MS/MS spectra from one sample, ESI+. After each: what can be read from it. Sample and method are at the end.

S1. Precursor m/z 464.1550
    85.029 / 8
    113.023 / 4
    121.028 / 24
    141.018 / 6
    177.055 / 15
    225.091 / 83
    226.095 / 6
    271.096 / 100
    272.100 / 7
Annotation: Assigned ions: 271.096 C16H15O4+, 225.091 C15H13O2+, 121.028 C7H5O2+. C22H26NO10+; most likely C22H22O10 as [M+NH4]+. No structure assigned. Estimated probability 1.00. Eluted at 2.9 min.

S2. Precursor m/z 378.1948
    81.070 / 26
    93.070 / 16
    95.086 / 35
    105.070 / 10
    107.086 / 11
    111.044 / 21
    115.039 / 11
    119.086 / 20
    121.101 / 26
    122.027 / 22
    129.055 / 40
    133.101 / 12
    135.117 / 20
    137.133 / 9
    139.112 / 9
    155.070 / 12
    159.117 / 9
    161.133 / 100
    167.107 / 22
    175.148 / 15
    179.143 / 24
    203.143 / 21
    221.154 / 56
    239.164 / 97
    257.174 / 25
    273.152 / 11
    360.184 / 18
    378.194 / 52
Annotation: C17H32NO6S+; most likely C17H31NO6S as [M+H]+. No structure assigned. Estimated probability 0.92. Eluted at 2.6 min.

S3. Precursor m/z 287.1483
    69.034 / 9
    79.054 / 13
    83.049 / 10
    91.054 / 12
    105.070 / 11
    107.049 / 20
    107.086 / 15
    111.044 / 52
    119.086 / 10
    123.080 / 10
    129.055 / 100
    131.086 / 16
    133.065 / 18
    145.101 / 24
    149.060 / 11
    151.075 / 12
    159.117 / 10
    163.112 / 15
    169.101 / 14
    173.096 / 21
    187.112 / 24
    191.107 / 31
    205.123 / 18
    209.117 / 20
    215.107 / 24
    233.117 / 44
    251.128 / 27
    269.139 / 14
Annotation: Composition C14H23O6+; not identified further. Estimated probability 1.00. Eluted at 2.6 min.

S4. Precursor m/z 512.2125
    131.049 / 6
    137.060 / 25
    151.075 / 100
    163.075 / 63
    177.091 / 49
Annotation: Assigned ions: 177.091 C11H13O2+, 163.075 C10H11O2+, 151.075 C9H11O2+, 137.060 C8H9O2+, 131.049 C9H7O+. C24H34NO11+; most likely C24H30O11 as [M+NH4]+. No structure assigned. Estimated probability 0.98. Eluted at 2.8 min.

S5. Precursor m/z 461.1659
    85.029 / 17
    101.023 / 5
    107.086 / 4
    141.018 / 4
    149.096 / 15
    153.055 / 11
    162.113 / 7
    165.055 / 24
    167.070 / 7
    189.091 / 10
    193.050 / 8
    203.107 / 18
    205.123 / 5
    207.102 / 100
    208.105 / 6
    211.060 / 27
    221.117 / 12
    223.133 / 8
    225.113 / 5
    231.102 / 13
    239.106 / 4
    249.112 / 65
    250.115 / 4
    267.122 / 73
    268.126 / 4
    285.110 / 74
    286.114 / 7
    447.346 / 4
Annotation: Assigned ions: 267.122 C14H19O5+, 249.112 C14H17O4+, 207.102 C12H15O3+. C20H29O12+; most likely C20H28O12 as [M+H]+. No structure assigned. Estimated probability 0.92. Eluted at 2.7 min.

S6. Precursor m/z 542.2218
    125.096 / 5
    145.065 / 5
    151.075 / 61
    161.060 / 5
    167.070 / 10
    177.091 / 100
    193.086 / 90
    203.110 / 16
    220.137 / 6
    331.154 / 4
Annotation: C25H36NO12+; most likely C25H32O12 as [M+NH4]+. No structure assigned. Estimated probability 0.99. Eluted at 2.8 min.

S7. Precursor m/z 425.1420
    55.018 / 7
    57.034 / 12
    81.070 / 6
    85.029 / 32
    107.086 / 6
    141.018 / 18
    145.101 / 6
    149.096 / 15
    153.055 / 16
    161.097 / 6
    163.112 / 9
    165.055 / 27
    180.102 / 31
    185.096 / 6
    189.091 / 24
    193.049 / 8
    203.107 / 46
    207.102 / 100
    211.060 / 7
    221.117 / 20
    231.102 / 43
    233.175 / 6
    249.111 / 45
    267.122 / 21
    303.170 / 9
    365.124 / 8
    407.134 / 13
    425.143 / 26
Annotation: Composition C20H25O10+; not identified further. Estimated probability 0.98. Eluted at 2.7 min.

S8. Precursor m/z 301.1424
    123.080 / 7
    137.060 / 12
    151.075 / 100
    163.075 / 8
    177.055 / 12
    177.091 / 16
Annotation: Composition C18H21O4+; not identified further. Estimated probability 0.92. Eluted at 2.8 min.

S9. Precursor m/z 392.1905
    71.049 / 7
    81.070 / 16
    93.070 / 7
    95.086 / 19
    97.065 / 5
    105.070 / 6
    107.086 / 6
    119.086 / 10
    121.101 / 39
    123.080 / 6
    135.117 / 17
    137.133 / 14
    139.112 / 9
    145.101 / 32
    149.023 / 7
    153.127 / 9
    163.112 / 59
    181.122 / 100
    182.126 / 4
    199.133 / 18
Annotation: Assigned ions: 181.122 C11H17O2+, 163.112 C11H15O+, 121.101 C9H13+. C17H30NO9+; most likely C17H26O9 as [M+NH4]+. No structure assigned. Estimated probability 0.98. Eluted at 2.7 min.

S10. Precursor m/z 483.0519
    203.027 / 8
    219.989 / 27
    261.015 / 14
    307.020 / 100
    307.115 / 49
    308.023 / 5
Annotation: No annotation. Eluted at 2.7 min.

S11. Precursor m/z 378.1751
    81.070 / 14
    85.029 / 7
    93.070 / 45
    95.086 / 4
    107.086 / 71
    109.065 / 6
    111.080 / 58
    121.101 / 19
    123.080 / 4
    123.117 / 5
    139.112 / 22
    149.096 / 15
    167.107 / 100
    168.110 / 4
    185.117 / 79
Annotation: C16H28NO9+; most likely C16H24O9 as [M+NH4]+. No structure assigned. Estimated probability 0.96. Eluted at 2.7 min.

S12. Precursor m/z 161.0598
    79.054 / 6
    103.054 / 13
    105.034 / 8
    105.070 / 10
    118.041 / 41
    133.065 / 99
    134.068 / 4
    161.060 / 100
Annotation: Main product ions: 133.065 C9H9O+, 103.054 C8H7+. Composition C10H9O2+; not identified further. Estimated probability 0.99. Eluted at 2.9 min.

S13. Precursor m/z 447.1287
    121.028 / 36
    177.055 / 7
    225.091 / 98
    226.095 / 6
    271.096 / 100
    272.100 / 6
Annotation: C22H23O10+; most likely C22H22O10 as [M+H]+. No structure assigned. Estimated probability 0.99. Eluted at 2.7 min.

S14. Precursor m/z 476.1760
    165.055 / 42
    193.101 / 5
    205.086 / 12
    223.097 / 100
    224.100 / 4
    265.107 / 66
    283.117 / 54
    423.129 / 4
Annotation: C20H30NO12+; most likely C20H26O12 as [M+NH4]+. No structure assigned. Estimated probability 0.99. Eluted at 2.7 min.

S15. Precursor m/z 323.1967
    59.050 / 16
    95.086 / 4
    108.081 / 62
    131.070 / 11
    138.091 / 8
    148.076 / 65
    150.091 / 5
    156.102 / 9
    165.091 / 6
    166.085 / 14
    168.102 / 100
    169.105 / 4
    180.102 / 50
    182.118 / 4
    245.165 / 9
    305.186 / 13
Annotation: C17H27N2O4+; most likely C17H26N2O4 as [M+H]+. No structure assigned. Estimated probability 0.76. Eluted at 2.9 min.

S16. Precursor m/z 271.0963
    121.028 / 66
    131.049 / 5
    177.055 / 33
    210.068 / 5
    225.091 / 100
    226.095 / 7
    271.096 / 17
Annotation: Composition C16H15O4+; not identified further. Estimated probability 1.00. Eluted at 2.9 min.

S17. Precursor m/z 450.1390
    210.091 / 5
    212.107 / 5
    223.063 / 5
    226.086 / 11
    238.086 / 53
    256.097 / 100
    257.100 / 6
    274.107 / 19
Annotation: C21H24NO10+; most likely C21H23NO10 as [M+H]+. No structure assigned. Estimated probability 0.93. Eluted at 2.6 min.

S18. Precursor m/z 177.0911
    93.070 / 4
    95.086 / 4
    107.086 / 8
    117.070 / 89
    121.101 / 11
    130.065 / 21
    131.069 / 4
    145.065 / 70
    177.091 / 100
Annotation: Composition C11H13O2+; not identified further. Estimated probability 1.00. Eluted at 2.8 min.

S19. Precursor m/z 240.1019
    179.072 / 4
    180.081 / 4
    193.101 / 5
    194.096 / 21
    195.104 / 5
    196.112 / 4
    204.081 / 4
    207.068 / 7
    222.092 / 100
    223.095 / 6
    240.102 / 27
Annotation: C15H14NO2+; most likely C15H13NO2 as [M+H]+. No structure assigned. Estimated probability 0.93. Eluted at 2.8 min.

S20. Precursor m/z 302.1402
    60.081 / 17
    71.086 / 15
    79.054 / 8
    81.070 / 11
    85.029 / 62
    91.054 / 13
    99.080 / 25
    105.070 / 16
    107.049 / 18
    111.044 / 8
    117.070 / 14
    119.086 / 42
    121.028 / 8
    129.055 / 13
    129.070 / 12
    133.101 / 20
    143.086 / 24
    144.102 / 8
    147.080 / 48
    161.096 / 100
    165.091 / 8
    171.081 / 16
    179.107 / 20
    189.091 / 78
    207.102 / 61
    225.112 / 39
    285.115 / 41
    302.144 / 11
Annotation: Main product ions: 189.091 C12H13O2+, 161.096 C11H13O+, 85.029 C4H5O2+. C14H24NO4S+; most likely C14H20O4S as [M+NH4]+. No structure assigned. Estimated probability 0.92. Eluted at 2.6 min.

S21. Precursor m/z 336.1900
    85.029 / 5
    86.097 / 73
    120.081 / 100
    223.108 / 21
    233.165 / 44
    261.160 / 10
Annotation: C17H26N3O4+; most likely C17H25N3O4 as [M+H]+. No structure assigned. Likely class: Polypeptides. Estimated probability 1.00. Eluted at 2.6 min.
Chance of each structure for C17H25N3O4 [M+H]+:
0.48 Ile-Phe-Gly, CCC(C)C(N)C(=O)NC(Cc1ccccc1)C(=O)NCC(=O)O
0.52 not listed

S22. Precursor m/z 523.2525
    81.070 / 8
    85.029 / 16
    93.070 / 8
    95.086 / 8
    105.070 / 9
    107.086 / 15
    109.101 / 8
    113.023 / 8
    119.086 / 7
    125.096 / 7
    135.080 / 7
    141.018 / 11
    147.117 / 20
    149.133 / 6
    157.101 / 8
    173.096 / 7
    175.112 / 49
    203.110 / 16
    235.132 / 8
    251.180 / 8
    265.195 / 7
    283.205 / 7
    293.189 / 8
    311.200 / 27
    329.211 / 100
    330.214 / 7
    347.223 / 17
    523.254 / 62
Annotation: C27H39O10+; most likely C27H38O10 as [M+H]+. No structure assigned. Estimated probability 0.93. Eluted at 2.8 min.

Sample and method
Organism or sample type: Homo sapiens
Acquired on: Q Exactive
Method: C18 positive ESI, Q Exactive
Extract: methanol
Material: urine
Clinical group: healthy
Data set: Amerindians UrbanizationGradient
Tags: feces, urine, skin, urban
